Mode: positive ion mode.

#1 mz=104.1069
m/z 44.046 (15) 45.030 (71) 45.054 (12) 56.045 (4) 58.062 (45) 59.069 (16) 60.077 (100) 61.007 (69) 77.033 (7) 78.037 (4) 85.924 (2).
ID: No annotation.

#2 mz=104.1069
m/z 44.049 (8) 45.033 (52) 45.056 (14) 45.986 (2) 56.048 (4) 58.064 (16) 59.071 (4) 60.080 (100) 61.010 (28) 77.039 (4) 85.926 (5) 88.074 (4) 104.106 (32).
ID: [M]+ of Choline (C5H14NO); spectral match. C[N+](C)(C)CCO.
Peak assignments: 44.049 = C2H6N+ (loss of C3H8O); 45.033 = C2H5O+ (loss of C3H9N); 58.064 = C3H8N+ dimethyliminium; 60.080 = C3H10N+ protonated trimethylamine; 104.106 = C5H14NO+ (precursor)

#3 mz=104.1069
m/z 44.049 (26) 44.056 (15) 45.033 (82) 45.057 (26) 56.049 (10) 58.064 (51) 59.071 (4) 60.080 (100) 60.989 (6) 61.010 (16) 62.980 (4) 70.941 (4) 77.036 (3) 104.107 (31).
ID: [M]+ of Choline (C5H14NO); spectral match. C[N+](C)(C)CCO.
Peak assignments: 44.049 = C2H6N+ (loss of C3H8O); 45.033 = C2H5O+ (loss of C3H9N); 56.049 = C3H6N+ (loss of C2H8O); 58.064 = C3H8N+ dimethyliminium; 60.080 = C3H10N+ protonated trimethylamine; 104.107 = C5H14NO+ (precursor)

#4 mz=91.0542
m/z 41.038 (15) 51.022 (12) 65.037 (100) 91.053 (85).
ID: Composition C7H7+; not identified further. Estimated probability 0.99.
Peak assignments: 41.038 = C3H5+ (loss of C4H2); 51.022 = C4H3+ (loss of C3H4); 65.037 = C5H5+ (loss of C2H2); 91.053 = C7H7+ (precursor)

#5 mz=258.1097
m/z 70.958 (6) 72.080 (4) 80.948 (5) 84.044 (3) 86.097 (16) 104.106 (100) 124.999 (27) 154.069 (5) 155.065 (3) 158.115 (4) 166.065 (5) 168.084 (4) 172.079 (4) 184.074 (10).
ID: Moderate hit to Glycero-3-phosphocholine, C[N+](C)(C)CCOP(=O)([O-])OCC(O)CO; C8H20NO6P as [M+H]+. The formula is firmer than the structure.
Peak assignments: 86.097 = C5H12N+; 104.106 = C5H14NO+; 124.999 = C2H6O4P+; 184.074 = C5H15NO4P+ (loss of C3H6O2)

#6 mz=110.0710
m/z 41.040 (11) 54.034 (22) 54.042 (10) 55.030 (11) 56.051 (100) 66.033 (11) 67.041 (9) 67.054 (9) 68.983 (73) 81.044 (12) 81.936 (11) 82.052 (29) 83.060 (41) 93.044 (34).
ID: C5H8N3+; most likely C5H7N3 as [M+H]+. No structure assigned. Estimated probability 0.93.
Candidates for C5H7N3 [M+H]+, with the chance of each: 2-(1H-imidazol-5-yl)ethenamine, NC=Cc1cnc[nH]1: 0.13; 3,4-diaminopyridine, N=c1cc[nH]cc1N: 0.05; something else: 0.82
Peak assignments: 41.040 = C3H5+ (loss of C2H3N3); 54.034 = C3H4N+ (loss of C2H4N2); 55.030 = C2H3N2+ (loss of C3H5N); 56.051 = C3H6N+ (loss of C2H2N2); 66.033 = C4H4N+ (loss of CH4N2); 81.044 = C4H5N2+ (loss of CH3N); 83.060 = C4H7N2+ (loss of HCN); 93.044 = C5H5N2+ (loss of NH3)

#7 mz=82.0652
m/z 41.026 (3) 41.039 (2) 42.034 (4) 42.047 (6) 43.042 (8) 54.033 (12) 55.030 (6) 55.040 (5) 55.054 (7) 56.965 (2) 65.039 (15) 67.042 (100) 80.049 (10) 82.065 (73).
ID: Composition C5H8N+; not identified further. Estimated probability 0.92.
Peak assignments: 54.033 = C3H4N+ (loss of C2H4); 55.054 = C4H7+ (loss of HCN); 65.039 = C5H5+ (loss of NH3); 82.065 = C5H8N+ (precursor)

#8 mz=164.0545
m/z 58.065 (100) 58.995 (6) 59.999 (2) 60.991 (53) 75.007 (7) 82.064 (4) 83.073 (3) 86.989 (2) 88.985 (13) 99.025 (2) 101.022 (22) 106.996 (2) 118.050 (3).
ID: Level 4: C5H10NO5+.
Peak assignments: 58.065 = C3H8N+; 60.991 = CHO3+; 75.007 = C2H3O3+ (loss of C3H7NO2); 101.022 = C4H5O3+ (loss of CH5NO2)

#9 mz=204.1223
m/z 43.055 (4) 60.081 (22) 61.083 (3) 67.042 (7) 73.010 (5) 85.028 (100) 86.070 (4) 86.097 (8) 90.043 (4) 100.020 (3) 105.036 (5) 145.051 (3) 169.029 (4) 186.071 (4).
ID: Composition C9H18NO4+; not identified further. Estimated probability 1.00.
Peak assignments: 60.081 = C3H10N+; 85.028 = C4H5O2+; 86.097 = C5H12N+

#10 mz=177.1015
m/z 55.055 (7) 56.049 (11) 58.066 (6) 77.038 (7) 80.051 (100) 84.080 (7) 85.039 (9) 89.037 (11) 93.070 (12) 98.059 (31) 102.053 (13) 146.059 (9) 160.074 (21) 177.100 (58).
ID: [M+H]+ of C10H12N2O: cotinine, CN1C(=O)CCC1c1cccnc1. Likely class: Pyridines and derivatives. Estimated probability 0.95.
Candidates for C10H12N2O [M+H]+, with the chance of each: cotinine, CN1C(=O)CCC1c1cccnc1: 0.95; something else: 0.05
Peak assignments: 55.055 = C4H7+; 56.049 = C3H6N+; 58.066 = C3H8N+; 77.038 = C6H5+; 80.051 = C5H6N+ (loss of C5H7NO); 84.080 = C5H10N+ (loss of C5H3NO); 85.039 = C3H5N2O+ (loss of C7H8); 89.037 = C7H5+ (loss of C3H8N2O); 93.070 = C7H9+ (loss of C3H4N2O); 98.059 = C5H8NO+ (loss of C5H5N); 146.059 = C9H8NO+ (loss of CH5N); 177.100 = C10H13N2O+ (precursor)

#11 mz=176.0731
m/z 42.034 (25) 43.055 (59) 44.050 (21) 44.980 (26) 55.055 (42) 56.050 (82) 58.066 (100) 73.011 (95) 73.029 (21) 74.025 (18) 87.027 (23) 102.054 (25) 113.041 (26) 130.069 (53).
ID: C7H14NO2S+; most likely C7H13NO2S as [M+H]+. No structure assigned. Estimated probability 0.84.
Peak assignments: 42.034 = C2H4N+; 43.055 = C3H7+; 44.050 = C2H6N+; 44.980 = CHS+; 55.055 = C4H7+; 56.050 = C3H6N+; 58.066 = C3H8N+; 73.011 = C3H5S+; 73.029 = C3H5O2+; 74.025 = C2H4NO2+; 87.027 = C4H7S+ (loss of C3H7NO2); 102.054 = C4H8NO2+ (loss of C3H6S); 113.041 = C6H9S+ (loss of CH5NO2); 130.069 = C6H12NS+ (loss of CH2O2)

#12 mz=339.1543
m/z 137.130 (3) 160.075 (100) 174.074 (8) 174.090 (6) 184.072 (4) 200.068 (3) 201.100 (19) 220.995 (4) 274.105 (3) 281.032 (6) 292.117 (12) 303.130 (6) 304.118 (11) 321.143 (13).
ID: C16H23N2O6+; most likely C16H22N2O6 as [M+H]+. No structure assigned. Estimated probability 0.96.
Candidates for C16H22N2O6 [M+H]+, with the chance of each: Oc1ccc2[nH]cc(CCNCC3(O)OCC(O)C(O)C3O)c2c1: 0.11; OCC1OC(O)C(NCCc2c[nH]c3ccc(O)cc23)C(O)C1O (in silico): 0.04; OCC1OC(NCCc2c[nH]c3ccc(O)cc23)C(O)C(O)C1O (in silico): 0.04; something else: 0.81
Peak assignments: 160.075 = C10H10NO+; 174.090 = C11H12NO+; 292.117 = C15H18NO5+ (loss of CH5NO); 304.118 = C16H18NO5+ (loss of H2O + NH3); 321.143 = C16H21N2O5+ (loss of H2O)

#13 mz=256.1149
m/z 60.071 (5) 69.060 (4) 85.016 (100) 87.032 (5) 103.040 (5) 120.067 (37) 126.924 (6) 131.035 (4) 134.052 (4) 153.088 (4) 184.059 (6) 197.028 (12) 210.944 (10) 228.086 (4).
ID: Unassigned.

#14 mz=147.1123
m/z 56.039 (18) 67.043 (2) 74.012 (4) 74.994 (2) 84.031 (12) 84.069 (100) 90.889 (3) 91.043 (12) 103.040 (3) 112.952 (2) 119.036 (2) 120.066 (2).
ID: Composition C6H15N2O2+; not identified further. Estimated probability 0.95.

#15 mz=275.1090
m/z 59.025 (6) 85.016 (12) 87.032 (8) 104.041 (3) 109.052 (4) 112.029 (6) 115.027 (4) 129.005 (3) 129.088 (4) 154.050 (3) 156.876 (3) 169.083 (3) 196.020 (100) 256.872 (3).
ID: Not annotated.

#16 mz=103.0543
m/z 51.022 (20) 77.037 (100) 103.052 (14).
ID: Composition C8H7+; not identified further. Estimated probability 0.99.
Peak assignments: 51.022 = C4H3+ (loss of C4H4); 77.037 = C6H5+ (loss of C2H2)

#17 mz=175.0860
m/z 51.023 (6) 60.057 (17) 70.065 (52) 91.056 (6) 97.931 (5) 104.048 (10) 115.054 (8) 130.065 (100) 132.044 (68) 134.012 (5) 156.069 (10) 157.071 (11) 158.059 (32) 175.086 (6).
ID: Composition C10H11N2O+; not identified further. Estimated probability 0.99.
Peak assignments: 51.023 = C4H3+; 70.065 = C4H8N+; 104.048 = C7H6N+ (loss of C3H5NO); 115.054 = C9H7+ (loss of CH4N2O); 130.065 = C9H8N+ (loss of CH3NO); 132.044 = C8H6NO+ (loss of C2H5N); 158.059 = C10H8NO+ (loss of NH3); 175.086 = C10H11N2O+ (precursor)

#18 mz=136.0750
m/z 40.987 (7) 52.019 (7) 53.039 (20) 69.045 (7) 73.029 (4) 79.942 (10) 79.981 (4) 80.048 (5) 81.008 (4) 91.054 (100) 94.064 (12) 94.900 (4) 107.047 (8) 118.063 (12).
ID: Composition C8H10NO+; not identified further. Estimated probability 0.99.
Peak assignments: 52.019 = C3H2N+ (loss of C5H8O); 53.039 = C4H5+ (loss of C4H5NO); 91.054 = C7H7+ (loss of CH3NO); 94.064 = C6H8N+ (loss of C2H2O)

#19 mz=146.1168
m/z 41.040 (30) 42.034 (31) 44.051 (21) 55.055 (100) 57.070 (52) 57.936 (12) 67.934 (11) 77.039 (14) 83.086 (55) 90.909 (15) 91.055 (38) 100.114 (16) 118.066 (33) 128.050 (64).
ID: Composition C7H16NO2+; not identified further. Estimated probability 1.00.
Peak assignments: 42.034 = C2H4N+; 55.055 = C4H7+ (loss of C3H9NO2); 57.070 = C4H9+ (loss of C3H7NO2); 77.039 = C6H5+ (loss of CH11NO2); 83.086 = C6H11+ (loss of CH5NO2)

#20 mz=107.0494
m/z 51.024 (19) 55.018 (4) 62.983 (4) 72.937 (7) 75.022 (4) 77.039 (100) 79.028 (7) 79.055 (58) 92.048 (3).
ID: Composition C7H7O+; not identified further. Estimated probability 1.00.
Peak assignments: 51.024 = C4H3+ (loss of C3H4O); 55.018 = C3H3O+ (loss of C4H4); 77.039 = C6H5+ (loss of CH2O); 79.055 = C6H7+ (loss of CO)

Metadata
Sample origin: Homo sapiens
Mass spectrometer: 6545 Q-TOF LC/MS
Title: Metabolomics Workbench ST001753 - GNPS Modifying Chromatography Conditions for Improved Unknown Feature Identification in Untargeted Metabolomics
Tags: GNPS
